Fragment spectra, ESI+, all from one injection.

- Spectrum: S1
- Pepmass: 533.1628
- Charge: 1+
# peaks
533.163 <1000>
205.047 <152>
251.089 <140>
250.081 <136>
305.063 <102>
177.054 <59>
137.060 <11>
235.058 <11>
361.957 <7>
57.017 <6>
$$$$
Likely formula C24H30O12 ([M+Na]+, ion C24H30NaO12+). Estimated probability 0.98. RT = 2.7 min.
Peaks: 137.060 C8H9O2+ | 177.054 C10H9O3+ | 205.047 C9H10NaO4+ | 235.058 C10H12NaO5+ | 250.081 C11H15NaO5+• | 251.089 C11H16NaO5+ | 305.063 C13H14NaO7+ | 533.163 precursor

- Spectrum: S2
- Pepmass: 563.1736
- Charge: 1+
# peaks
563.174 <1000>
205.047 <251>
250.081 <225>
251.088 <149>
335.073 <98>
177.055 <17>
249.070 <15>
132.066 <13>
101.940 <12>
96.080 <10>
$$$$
Likely formula C25H32O13 ([M+Na]+, ion C25H32NaO13+). Estimated probability 0.98. RT = 2.7 min.
Peaks: 177.055 C10H9O3+ | 205.047 C9H10NaO4+ | 250.081 C11H15NaO5+• | 251.088 C11H16NaO5+ | 335.073 C14H16NaO8+ | 563.174 precursor

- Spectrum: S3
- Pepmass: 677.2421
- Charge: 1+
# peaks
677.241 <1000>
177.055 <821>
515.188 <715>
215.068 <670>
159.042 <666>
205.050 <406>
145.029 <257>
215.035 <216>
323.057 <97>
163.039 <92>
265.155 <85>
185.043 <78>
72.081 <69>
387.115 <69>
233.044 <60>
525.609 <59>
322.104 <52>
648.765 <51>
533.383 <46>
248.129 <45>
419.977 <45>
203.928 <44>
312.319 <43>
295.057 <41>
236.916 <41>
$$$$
Likely formula C31H42O15 ([M+Na]+, ion C31H42NaO15+). This ion alone may not settle the call. Estimated probability 0.91. RT = 2.7 min.
Peaks: 145.029 C9H5O2+ | 159.042 C8H8NaO2+ | 163.039 C9H7O3+ | 177.055 C10H9O3+ | 185.043 C6H10NaO5+ | 205.050 C11H9O4+ | 215.035 C12H7O4+ | 215.068 C11H12NaO3+ | 233.044 C12H9O5+ | 295.057 C15H12NaO5+ | 387.115 C13H23O13+ | 515.188 C25H32NaO10+ loss of C6H10O5 | 677.241 precursor

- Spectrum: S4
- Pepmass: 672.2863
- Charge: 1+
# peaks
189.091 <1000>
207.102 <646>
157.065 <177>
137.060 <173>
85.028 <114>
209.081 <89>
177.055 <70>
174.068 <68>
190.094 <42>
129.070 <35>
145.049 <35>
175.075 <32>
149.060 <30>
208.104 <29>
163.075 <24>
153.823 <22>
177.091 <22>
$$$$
Likely formula C31H42O15 ([M+NH4]+, ion C31H46NO15+). Estimated probability 0.98. RT = 2.7 min.
Peaks: 85.028 C4H5O2+ | 137.060 C8H9O2+ | 157.065 C11H9O+ | 177.055 C10H9O3+ | 189.091 C12H13O2+ | 207.102 C12H15O3+ | 209.081 C11H13O4+

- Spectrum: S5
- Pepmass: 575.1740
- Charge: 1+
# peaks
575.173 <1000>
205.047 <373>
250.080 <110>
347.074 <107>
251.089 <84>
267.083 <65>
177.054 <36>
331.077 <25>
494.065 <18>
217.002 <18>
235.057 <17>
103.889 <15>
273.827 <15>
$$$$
Likely formula C26H32O13 ([M+Na]+, ion C26H32NaO13+). Estimated probability 0.98. RT = 2.7 min.
Peaks: 177.054 C10H9O3+ | 205.047 C9H10NaO4+ | 235.057 C10H12NaO5+ | 250.080 C11H15NaO5+• | 251.089 C11H16NaO5+ | 267.083 C11H16NaO6+ | 347.074 C15H16NaO8+ | 575.173 precursor

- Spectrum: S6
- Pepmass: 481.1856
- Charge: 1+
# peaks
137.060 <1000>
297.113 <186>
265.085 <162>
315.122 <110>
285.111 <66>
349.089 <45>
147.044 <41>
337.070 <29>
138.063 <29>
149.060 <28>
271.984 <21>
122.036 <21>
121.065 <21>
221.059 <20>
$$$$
Best ion formula, uncertain: C27H29O8+. Estimated probability 0.86. RT = 2.8 min.
Peaks: 137.060 C8H9O2+ | 147.044 C9H7O2+ | 265.085 C17H13O3+ | 285.111 C17H17O4+ loss of C10H12O4 | 297.113 C18H17O4+ loss of C9H12O4 | 315.122 C18H19O5+ loss of C9H10O3

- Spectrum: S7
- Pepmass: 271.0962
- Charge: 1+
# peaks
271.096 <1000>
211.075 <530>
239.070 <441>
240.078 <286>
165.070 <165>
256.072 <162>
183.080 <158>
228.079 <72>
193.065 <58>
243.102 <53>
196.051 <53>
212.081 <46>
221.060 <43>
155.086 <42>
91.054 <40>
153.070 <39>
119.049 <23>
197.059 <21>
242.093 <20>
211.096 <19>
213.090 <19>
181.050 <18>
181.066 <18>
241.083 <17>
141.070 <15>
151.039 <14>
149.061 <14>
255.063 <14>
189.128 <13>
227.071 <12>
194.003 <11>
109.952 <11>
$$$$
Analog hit: 3,4,6-trimethoxyphenanthrene-2,7-diol | COc1cc2c(ccc3cc(O)c(OC)c(OC)c32)cc1O | [M+H]+ | delta -30.0106 | -CH2O. Likely C16H14O4, observed as [M+H]+. The formula is firmer than the structure. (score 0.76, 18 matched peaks). RT = 2.8 min.
Peaks: 153.070 C12H9+ loss of C4H6O4 | 155.086 C12H11+ loss of C4H4O4 | 165.070 C13H9+ loss of C3H6O4 | 181.066 C13H9O+ loss of C3H6O3 | 183.080 C13H11O+ loss of C3H4O3 | 193.065 C14H9O+ loss of C2H6O3 | 197.059 C13H9O2+ loss of C3H6O2 | 211.075 C14H11O2+ loss of C2H4O2 | 213.090 C14H13O2+ loss of C2H2O2 | 227.071 C14H11O3+ loss of C2H4O | 228.079 C14H12O3+• | 239.070 C15H11O3+ loss of CH4O | 240.078 C15H12O3+• | 243.102 C15H15O3+ loss of CO | 256.072 C15H12O4+• | 271.096 precursor

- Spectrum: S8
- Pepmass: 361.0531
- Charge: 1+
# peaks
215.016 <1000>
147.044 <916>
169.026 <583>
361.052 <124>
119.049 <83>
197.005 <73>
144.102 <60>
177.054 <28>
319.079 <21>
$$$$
Likely formula C15H14O9 ([M+Na]+, ion C15H14NaO9+). Estimated probability 0.98. RT = 2.8 min.
Chance of each structure for C15H14O9 [M+Na]+: 2-O-acetyl-trans-coutaric acid, CC(=O)OC(C(=O)O)C(OC(=O)C=Cc1ccc(O)cc1)C(=O)O 0.10 | O=C(O)CC(C(=O)O)C(OC(=O)C=Cc1ccc(O)cc1)C(=O)O 0.07 | O=C(O)CC(CC(=O)O)(OC(=O)C=Cc1ccc(O)cc1)C(=O)O (in silico) 0.04 | something else 0.79
Peaks: 119.049 C8H7O+ | 147.044 C9H7O2+ | 169.026 C9H6NaO2+ loss of C6H8O7 | 197.005 C6H6NaO6+ loss of C9H8O3 | 215.016 C6H8NaO7+ loss of C9H6O2 | 361.052 precursor

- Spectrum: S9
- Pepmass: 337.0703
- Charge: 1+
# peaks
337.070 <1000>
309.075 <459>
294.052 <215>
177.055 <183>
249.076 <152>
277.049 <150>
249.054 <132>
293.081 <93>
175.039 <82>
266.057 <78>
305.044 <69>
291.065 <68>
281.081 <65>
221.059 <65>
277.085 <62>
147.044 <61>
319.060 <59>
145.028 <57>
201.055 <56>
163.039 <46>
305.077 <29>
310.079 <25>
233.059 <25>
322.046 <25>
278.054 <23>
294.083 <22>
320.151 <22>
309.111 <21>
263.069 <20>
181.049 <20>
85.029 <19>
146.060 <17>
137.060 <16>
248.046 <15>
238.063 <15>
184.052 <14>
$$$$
The ion is C19H13O6+. Estimated probability 0.99. RT = 2.8 min.
Peaks: 85.029 C4H5O2+ | 145.028 C9H5O2+ loss of C10H8O4 | 147.044 C9H7O2+ loss of C10H6O4 | 163.039 C9H7O3+ loss of C10H6O3 | 175.039 C10H7O3+ loss of C9H6O3 | 201.055 C12H9O3+ loss of C7H4O3 | 221.059 C15H9O2+ loss of C4H4O4 | 233.059 C16H9O2+ loss of C3H4O4 | 249.054 C16H9O3+ loss of C3H4O3 | 263.069 C17H11O3+ loss of C2H2O3 | 266.057 C16H10O4+• | 277.049 C17H9O4+ loss of C2H4O2 | 281.081 C17H13O4+ loss of C2O2 | 291.065 C18H11O4+ loss of CH2O2 | 293.081 C18H13O4+ loss of CO2 | 294.052 C17H10O5+• | 309.075 C18H13O5+ loss of CO | 319.060 C19H11O5+ loss of H2O | 337.070 precursor

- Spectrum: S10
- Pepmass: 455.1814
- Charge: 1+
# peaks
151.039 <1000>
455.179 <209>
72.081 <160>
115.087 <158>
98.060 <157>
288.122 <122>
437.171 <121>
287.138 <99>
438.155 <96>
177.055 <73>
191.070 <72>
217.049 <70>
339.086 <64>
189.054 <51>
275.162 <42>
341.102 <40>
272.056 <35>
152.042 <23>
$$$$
The ion is C24H27N2O7+. Estimated probability 0.98. RT = 2.8 min.
Peaks: 72.081 C4H10N+ | 98.060 C5H8NO+ | 115.087 C5H11N2O+ | 151.039 C8H7O3+ | 177.055 C10H9O3+ | 189.054 C11H9O3+ | 191.070 C11H11O3+ | 217.049 C12H9O4+ | 287.138 C16H19N2O3+ loss of C8H8O4 | 339.086 C19H15O6+ loss of C5H12N2O | 341.102 C19H17O6+ loss of C5H10N2O | 437.171 C24H25N2O6+ loss of H2O | 438.155 C24H24NO7+ loss of NH3 | 455.179 precursor

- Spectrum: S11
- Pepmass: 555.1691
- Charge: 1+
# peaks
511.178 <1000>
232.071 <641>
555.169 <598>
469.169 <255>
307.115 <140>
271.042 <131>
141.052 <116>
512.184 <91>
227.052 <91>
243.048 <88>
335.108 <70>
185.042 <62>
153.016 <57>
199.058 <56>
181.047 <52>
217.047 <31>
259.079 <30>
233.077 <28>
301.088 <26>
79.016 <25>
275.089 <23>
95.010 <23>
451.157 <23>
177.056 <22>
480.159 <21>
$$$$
Likely formula C23H32O14 ([M+Na]+, ion C23H32NaO14+). Estimated probability 1.00. RT = 2.8 min.
Chance of each structure for C23H32O14 [M+Na]+: COc1cc(C=CCO)cc(OC)c1OC(CO)COC1OC(COC(=O)CC(=O)O)C(O)C(O)C1O (in silico) 0.19 | something else 0.81
Peaks: 141.052 C5H10NaO3+ | 153.016 C5H6NaO4+ | 181.047 C7H10NaO4+ | 185.042 C6H10NaO5+ | 199.058 C7H12NaO5+ | 227.052 C8H12NaO6+ | 232.071 C11H13NaO4+• | 243.048 C8H12NaO7+ | 271.042 C9H12NaO8+ | 307.115 C14H20NaO6+ | 469.169 C20H30NaO11+ loss of C3H2O3 | 511.178 C22H32NaO12+ loss of CO2 | 555.169 precursor

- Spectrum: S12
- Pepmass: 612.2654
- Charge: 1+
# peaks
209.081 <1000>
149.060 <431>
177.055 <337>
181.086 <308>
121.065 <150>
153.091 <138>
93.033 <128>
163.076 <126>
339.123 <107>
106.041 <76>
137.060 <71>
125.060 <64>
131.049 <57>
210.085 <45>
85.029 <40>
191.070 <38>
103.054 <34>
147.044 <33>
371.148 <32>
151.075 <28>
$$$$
Likely formula C29H38O13 ([M+NH4]+, ion C29H42NO13+). Estimated probability 0.99. RT = 2.8 min.
Peaks: 93.033 C6H5O+ | 121.065 C8H9O+ | 125.060 C7H9O2+ | 131.049 C9H7O+ | 137.060 C8H9O2+ | 149.060 C9H9O2+ | 153.091 C9H13O2+ | 163.076 C10H11O2+ | 177.055 C10H9O3+ | 181.086 C10H13O3+ | 209.081 C11H13O4+

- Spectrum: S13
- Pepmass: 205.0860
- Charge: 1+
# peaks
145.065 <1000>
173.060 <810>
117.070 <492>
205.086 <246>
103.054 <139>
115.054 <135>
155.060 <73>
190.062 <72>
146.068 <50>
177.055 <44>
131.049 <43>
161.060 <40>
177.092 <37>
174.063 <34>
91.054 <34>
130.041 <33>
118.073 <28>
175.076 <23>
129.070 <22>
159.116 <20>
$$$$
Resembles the [M+H-H2O]+ spectrum of Sinapyl alcohol (COc1cc(C=CCO)cc(OC)c1O, m/z 193.0859); the precursor differs by +C. That gives C12H13O3+. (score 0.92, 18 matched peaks). RT = 2.8 min.
Peaks: 91.054 C7H7+ loss of C5H6O3 | 103.054 C8H7+ loss of C4H6O3 | 115.054 C9H7+ loss of C3H6O3 | 117.070 C9H9+ loss of C3H4O3 | 129.070 C10H9+ loss of C2H4O3 | 131.049 C9H7O+ loss of C3H6O2 | 145.065 C10H9O+ loss of C2H4O2 | 161.060 C10H9O2+ loss of C2H4O | 173.060 C11H9O2+ loss of CH4O | 177.055 C10H9O3+ loss of C2H4 | 177.092 C11H13O2+ loss of CO | 205.086 precursor

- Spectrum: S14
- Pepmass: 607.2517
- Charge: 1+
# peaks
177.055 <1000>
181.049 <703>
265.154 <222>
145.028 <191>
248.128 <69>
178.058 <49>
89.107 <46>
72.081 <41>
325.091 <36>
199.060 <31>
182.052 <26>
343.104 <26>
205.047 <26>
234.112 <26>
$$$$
The ion is C29H39N2O12+. Estimated probability 0.90. RT = 2.8 min.
Peaks: 72.081 C4H10N+ | 89.107 C4H13N2+ | 145.028 C9H5O2+ | 177.055 C10H9O3+ | 181.049 C9H9O4+ | 248.128 C14H18NO3+ | 265.154 C14H21N2O3+

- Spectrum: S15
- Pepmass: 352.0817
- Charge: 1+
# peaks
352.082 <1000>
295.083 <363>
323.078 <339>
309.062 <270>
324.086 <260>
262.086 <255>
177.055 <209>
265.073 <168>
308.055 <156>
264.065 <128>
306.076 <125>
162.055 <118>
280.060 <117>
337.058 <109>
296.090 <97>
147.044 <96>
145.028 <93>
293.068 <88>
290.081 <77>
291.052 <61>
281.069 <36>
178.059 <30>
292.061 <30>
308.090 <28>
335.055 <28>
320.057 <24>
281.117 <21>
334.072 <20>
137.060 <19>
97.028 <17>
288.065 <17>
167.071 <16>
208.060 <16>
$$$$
Likely formula C19H13NO6 ([M+H]+, ion C19H14NO6+). Estimated probability 0.82. RT = 2.8 min.
Peaks: 97.028 C5H5O2+ | 145.028 C9H5O2+ | 147.044 C9H7O2+ | 162.055 C9H8NO2+ loss of C10H6O4 | 177.055 C10H9O3+ loss of C9H5NO3 | 262.086 C17H12NO2+ loss of C2H2O4 | 264.065 C16H10NO3+ loss of C3H4O3 | 265.073 C16H11NO3+• | 280.060 C16H10NO4+ loss of C3H4O2 | 288.065 C18H10NO3+ loss of CH2O2 + H2O | 290.081 C18H12NO3+ loss of CH2O3 | 291.052 C17H9NO4+• | 292.061 C17H10NO4+ loss of C2H4O2 | 293.068 C17H11NO4+• | 295.083 C17H13NO4+• | 306.076 C18H12NO4+ loss of CH2O2 | 308.055 C17H10NO5+ loss of C2H4O | 309.062 C17H11NO5+• | 323.078 C18H13NO5+• | 324.086 C18H14NO5+ loss of CO | 335.055 C19H11O6+ loss of NH3 | 337.058 C18H11NO6+• | 352.082 precursor

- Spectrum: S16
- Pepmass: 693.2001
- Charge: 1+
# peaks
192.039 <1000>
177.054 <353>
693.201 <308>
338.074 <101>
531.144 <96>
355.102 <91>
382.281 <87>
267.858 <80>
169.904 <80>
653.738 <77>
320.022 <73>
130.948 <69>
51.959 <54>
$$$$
Likely formula C30H38O17 ([M+Na]+, ion C30H38NaO17+). Likely class: Organooxygen compounds. Estimated probability 0.93. RT = 2.8 min.
Chance of each structure for C30H38O17 [M+Na]+: COc1cc(C=CC(=O)OCC2OC(Oc3cc(OC)c(OC4OC(CO)C(O)C(O)C4O)c(OC)c3)C(O)C(O)C2O)ccc1O (in silico) 0.13 | something else 0.87
Peaks: 177.054 C10H9O3+ | 192.039 C8H9NaO4+• | 355.102 C16H19O9+ | 693.201 precursor

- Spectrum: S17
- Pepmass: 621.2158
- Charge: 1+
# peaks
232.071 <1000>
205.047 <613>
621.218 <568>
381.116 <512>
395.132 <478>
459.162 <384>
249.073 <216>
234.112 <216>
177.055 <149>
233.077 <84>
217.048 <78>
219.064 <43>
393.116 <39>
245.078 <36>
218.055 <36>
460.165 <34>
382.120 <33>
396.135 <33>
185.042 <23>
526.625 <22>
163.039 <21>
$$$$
Likely formula C28H38O14 ([M+Na]+, ion C28H38NaO14+). Likely class: Lignan glycosides. Estimated probability 0.96. RT = 2.8 min.
Chance of each structure for C28H38O14 [M+Na]+: COc1cc(C=CCO)cc(OC)c1OC(CO)C(O)c1cc(OC)c(OC2OC(CO)C(O)C(O)C2O)c(OC)c1 0.44 | COc1cc(C(O)C(COC2OC(CO)C(O)C(O)C2O)Oc2c(OC)cc(CC=CO)cc2OC)cc(OC)c1O 0.04 | COc1cc(OC(CO)C(O)c2cc(OC)c(OC3OC(CO)C(O)C(O)C3O)c(OC)c2)c(OC)cc1C=CCO 0.04 | something else 0.48
Peaks: 177.055 C10H9O3+ | 205.047 C9H10NaO4+ | 217.048 C10H10NaO4+ | 219.064 C12H11O4+ | 232.071 C11H13NaO4+• | 249.073 C11H14NaO5+ | 381.116 C16H22NaO9+ | 395.132 C17H24NaO9+ | 459.162 C22H28NaO9+ loss of C6H10O5 | 621.218 precursor

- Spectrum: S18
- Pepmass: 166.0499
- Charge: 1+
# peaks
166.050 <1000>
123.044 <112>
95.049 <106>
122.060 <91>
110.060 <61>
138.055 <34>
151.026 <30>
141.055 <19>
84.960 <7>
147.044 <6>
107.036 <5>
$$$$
Level 3: C8H7NO3 | [M+H]+ | Coixol or isomer | COc1ccc2[nH]c(=O)oc2c1. Class: Organoheterocyclic compounds / Benzoxazoles. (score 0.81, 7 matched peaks). RT = 2.8 min.
Peaks: 95.049 C6H7O+ loss of C2HNO2 | 110.060 C6H8NO+ loss of C2O2 | 122.060 C7H8NO+ loss of CO2 | 123.044 C7H7O2+ loss of HNCO | 138.055 C7H8NO2+ loss of CO | 151.026 C7H5NO3+• | 166.050 precursor

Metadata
Source given for the study: C57BL/6N
Acquired on: Q Exactive
Sample metadata: latitude and longitude as deposited: 42.06 N, 87.67 W; method: C18 reverse phase, positive mode, Q Exactive; extract: methanol-water (1:1); material: rodent bedding; time: pre sleep deprivation
Study: ONR Primary - Stool
Keywords: sleep, GNPS, ONR, Stool, Metabolomics
Accession: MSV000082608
